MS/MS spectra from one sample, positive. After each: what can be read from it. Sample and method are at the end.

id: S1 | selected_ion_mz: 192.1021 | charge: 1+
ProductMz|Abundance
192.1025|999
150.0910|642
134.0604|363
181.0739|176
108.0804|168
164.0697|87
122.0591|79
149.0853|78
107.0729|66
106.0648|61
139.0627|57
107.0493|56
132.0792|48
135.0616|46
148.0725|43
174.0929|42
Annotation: Ion formula C11H14NO2+; adduct and structure open. Class: Pyridines and derivatives. Estimated probability 1.00. RT = 3.9 min.
Fragment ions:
106.0648 C7H8N+ (C4H6O2 lost)
107.0493 C7H7O+ (C4H7NO lost)
107.0729 C7H9N+•
108.0804 C7H10N+ (C4H4O2 lost)
134.0604 C8H8NO+ (C3H6O lost)
150.0910 C9H12NO+ (C2H2O lost)
192.1025 C11H14NO2+ precursor

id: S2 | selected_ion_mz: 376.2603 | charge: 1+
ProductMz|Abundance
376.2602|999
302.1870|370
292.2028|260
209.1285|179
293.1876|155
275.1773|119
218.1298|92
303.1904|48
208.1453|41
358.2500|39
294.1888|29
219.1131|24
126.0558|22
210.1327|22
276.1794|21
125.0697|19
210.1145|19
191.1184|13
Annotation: Ion formula C21H34N3O3+; adduct and structure open. Class: Benzene and substituted derivatives. Estimated probability 0.94. RT = 6.0 min.
Fragment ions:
126.0558 C6H8NO2+
208.1453 C11H18N3O+
209.1285 C11H17N2O2+
218.1298 C12H16N3O+
219.1131 C12H15N2O2+
275.1773 C16H23N2O2+
292.2028 C16H26N3O2+ (C5H8O lost)
293.1876 C16H25N2O3+ (C5H9N lost)
302.1870 C17H24N3O2+ (C4H10O lost)
358.2500 C21H32N3O2+ (H2O lost)
376.2602 C21H34N3O3+ precursor

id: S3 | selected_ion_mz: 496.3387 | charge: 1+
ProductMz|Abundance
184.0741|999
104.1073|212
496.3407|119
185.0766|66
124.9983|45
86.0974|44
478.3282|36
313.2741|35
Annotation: Lipid: LPC 16:0 (C24H50NO7P, [M+H]+). RT = 6.5 min.
Fragment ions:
86.0974 C5H12N+
104.1073 C5H14NO+
184.0741 C5H15NO4P+
496.3407 C24H51NO7P+ precursor

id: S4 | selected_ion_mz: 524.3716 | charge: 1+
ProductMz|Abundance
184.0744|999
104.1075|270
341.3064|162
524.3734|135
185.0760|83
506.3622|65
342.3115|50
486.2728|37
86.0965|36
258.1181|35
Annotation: lysophosphatidylcholine; LPC 18:0; C26H54NO7P; [M+H]+. The spectrum gives chain length, not branching or attachment site. RT = 7.1 min.
Fragment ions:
104.1075 C5H14NO+
184.0744 C5H15NO4P+
341.3064 C21H41O3+
506.3622 C26H53NO6P+ (H2O lost)
524.3734 C26H55NO7P+ precursor

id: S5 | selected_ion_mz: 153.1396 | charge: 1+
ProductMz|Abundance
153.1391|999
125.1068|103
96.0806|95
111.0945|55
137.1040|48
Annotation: Ion formula C9H17N2+; adduct and structure open. Estimated probability 0.91. RT = 9.9 min.
Fragment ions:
96.0806 C6H10N+ (C3H7N lost)
125.1068 C7H13N2+ (C2H4 lost)
153.1391 C9H17N2+ precursor

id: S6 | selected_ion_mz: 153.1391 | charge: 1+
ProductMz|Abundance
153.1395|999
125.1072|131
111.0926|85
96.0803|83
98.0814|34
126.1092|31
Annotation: Ion formula C9H17N2+; adduct and structure open. Class: Azepanes. Estimated probability 1.00. RT = 10.5 min.
Fragment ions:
96.0803 C6H10N+ (C3H7N lost)
111.0926 C6H11N2+ (C3H6 lost)
125.1072 C7H13N2+ (C2H4 lost)
153.1395 C9H17N2+ precursor

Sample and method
MS platform: maXis
This injection: run type: blank; method: polar C18, ESI positive, DDA, maXis HD
Data set: Fishgut Samples from Kona June 2019
